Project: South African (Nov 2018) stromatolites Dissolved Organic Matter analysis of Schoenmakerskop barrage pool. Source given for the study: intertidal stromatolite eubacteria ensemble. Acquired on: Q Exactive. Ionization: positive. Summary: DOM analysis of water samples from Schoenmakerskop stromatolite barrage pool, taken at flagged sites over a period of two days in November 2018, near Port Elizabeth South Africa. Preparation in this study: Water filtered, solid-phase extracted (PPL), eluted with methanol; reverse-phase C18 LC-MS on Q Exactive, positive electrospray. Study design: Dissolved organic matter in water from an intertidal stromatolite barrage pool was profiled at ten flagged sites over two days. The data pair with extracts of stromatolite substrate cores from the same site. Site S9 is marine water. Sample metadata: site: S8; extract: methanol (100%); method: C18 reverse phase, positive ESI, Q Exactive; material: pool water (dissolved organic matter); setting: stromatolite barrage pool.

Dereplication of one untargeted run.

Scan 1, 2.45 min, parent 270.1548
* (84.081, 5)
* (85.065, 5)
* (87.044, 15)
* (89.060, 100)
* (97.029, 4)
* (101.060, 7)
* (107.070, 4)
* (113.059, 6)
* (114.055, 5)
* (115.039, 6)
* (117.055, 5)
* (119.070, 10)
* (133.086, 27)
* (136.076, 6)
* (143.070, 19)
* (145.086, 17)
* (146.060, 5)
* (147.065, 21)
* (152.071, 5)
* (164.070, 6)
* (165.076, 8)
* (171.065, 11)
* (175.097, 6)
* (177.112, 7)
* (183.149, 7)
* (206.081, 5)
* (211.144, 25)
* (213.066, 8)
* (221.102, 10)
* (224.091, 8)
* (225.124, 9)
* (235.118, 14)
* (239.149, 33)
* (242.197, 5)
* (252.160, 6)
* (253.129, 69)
Peaks explained: 253.129 C10H21O7+, 147.065 C6H11O4+, 145.086 C7H13O3+, 143.070 C7H11O3+, 89.060 C4H9O2+, 87.044 C4H7O2+. C10H24NO7+; most likely C10H20O7 as [M+NH4]+. No structure assigned. (p = 0.97)

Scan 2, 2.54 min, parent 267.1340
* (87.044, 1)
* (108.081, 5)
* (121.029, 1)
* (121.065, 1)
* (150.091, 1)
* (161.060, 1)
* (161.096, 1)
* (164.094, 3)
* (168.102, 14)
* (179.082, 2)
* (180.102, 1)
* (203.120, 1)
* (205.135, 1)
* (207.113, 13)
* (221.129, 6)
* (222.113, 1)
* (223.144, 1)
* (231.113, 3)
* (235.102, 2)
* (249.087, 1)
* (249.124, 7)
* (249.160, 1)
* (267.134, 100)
Assigned ions: 207.113 C11H15N2O2+, 168.102 C9H14NO2+. C13H19N2O4+; most likely C13H18N2O4 as [M+H]+. No structure assigned. (p = 0.76)

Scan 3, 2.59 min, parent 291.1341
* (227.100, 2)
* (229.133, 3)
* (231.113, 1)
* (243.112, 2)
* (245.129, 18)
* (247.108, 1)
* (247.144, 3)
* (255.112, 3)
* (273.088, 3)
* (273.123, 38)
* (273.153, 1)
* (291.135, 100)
Peaks explained: 273.123 C15H17N2O3+, 255.112 C15H15N2O2+, 245.129 C14H17N2O2+, 229.133 C14H17N2O+. Ion formula C15H19N2O4+; adduct and structure open. (p = 0.98)

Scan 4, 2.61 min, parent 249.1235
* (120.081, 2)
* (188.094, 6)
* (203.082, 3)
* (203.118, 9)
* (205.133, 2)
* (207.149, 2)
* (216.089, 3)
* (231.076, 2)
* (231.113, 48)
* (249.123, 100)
Main product ions: 231.113 C13H15N2O2+, 203.118 C12H15N2O+, 203.082 C11H11N2O2+, 120.081 C8H10N+. Ion formula C13H17N2O3+; adduct and structure open. (p = 1.00)

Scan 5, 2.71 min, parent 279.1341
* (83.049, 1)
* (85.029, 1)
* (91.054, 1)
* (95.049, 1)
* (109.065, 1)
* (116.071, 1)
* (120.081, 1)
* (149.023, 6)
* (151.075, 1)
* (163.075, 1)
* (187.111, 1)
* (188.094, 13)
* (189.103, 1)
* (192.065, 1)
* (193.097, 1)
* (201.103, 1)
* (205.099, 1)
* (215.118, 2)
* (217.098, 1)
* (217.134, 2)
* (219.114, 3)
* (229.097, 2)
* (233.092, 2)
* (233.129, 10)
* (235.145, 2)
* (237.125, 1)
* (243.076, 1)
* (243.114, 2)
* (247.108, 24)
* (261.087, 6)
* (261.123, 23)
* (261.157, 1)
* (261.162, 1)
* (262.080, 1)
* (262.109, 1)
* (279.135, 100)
Fragments: 261.123 C14H17N2O3+, 247.108 C13H15N2O3+, 149.023 C8H5O3+. C14H19N2O4+; most likely C14H18N2O4 as [M+H]+. No structure assigned. (p = 0.74)

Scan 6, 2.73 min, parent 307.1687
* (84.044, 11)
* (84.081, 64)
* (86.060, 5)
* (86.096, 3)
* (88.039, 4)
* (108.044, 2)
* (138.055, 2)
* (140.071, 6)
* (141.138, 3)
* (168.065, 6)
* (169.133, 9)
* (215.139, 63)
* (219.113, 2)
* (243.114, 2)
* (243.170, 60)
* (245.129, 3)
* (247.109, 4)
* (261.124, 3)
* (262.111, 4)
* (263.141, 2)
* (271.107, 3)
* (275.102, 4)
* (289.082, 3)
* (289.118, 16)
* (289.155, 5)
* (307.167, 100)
Main product ions: 243.170 C12H23N2O3+, 215.139 C10H19N2O3+, 84.081 C5H10N+, 84.044 C4H6NO+. Ion C13H27N2O4S+; neutral C13H26N2O4S, RDBE 2; structure open.

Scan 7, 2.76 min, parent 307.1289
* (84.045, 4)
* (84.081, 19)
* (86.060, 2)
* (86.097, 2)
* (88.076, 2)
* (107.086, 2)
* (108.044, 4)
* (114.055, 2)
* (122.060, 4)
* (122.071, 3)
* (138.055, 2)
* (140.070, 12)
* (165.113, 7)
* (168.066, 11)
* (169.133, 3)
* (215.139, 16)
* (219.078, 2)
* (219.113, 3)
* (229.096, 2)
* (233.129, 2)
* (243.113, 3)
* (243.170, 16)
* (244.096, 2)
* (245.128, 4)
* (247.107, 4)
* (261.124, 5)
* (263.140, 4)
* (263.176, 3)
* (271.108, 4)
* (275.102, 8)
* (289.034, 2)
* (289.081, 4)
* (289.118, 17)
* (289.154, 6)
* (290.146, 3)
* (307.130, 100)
Peaks explained: 289.118 C15H17N2O4+, 140.070 C7H10NO2+, 84.081 C5H10N+. Tentative composition C15H19N2O5+. (p = 0.77)

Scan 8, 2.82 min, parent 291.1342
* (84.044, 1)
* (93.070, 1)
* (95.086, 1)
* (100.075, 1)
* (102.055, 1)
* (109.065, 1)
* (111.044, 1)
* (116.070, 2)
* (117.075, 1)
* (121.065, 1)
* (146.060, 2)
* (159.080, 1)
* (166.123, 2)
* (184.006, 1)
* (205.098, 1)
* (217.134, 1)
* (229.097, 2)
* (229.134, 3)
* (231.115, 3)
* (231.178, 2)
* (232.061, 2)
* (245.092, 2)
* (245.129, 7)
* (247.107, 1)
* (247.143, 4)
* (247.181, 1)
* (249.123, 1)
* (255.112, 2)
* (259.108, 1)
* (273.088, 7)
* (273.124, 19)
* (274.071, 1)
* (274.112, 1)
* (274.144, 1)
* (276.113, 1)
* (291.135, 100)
Fragments: 273.124 C15H17N2O3+, 245.129 C14H17N2O2+. Ion formula C15H19N2O4+; adduct and structure open. (p = 0.98)

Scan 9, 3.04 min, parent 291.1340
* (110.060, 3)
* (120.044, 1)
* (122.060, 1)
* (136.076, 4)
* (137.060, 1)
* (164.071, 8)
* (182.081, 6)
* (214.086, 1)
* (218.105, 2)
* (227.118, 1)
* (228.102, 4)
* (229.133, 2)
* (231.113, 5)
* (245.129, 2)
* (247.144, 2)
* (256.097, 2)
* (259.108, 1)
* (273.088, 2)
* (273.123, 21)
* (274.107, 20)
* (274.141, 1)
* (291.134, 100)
Main product ions: 274.107 C15H16NO4+, 273.123 C15H17N2O3+, 164.071 C9H10NO2+. Ion formula C15H19N2O4+; adduct and structure open. (p = 0.99)

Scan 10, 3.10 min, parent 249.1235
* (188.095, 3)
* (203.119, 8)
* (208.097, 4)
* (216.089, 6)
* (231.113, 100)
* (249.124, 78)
Fragment formulas: 231.113 C13H15N2O2+, 203.119 C12H15N2O+. C13H17N2O3+; most likely C13H16N2O3 as [M+H]+. No structure assigned. (p = 0.73).
Structure candidates for C13H16N2O3 [M+H]+, most likely first: CC1=C(N2CC2)C(=O)C(CCO)=C(N2CC2)C1=O: 0.07 | Cc1c(CO)c2c(n1C)C(=O)C=C(N(C)C)C2=O: 0.07 | none of these: 0.86

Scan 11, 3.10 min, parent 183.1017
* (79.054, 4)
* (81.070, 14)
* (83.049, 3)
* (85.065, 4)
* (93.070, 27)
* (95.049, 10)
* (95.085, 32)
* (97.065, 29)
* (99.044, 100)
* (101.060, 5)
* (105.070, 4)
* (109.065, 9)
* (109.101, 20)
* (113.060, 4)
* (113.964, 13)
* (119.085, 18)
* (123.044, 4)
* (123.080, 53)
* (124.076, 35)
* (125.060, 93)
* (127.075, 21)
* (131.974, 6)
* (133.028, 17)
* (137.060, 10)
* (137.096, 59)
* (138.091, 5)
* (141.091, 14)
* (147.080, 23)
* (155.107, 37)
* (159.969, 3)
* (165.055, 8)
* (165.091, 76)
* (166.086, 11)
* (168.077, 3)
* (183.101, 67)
Assigned ions: 165.091 C10H13O2+, 155.107 C9H15O2+, 137.096 C9H13O+, 125.060 C7H9O2+, 99.044 C5H7O2+, 95.085 C7H11+. Ion formula C10H15O3+; adduct and structure open. (p = 1.00)

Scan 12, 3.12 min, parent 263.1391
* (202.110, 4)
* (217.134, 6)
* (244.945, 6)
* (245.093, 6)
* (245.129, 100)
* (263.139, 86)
Fragment formulas: 245.129 C14H17N2O2+, 217.134 C13H17N2O+. C14H19N2O3+; most likely C14H18N2O3 as [M+H]+. No structure assigned. (p = 0.71)
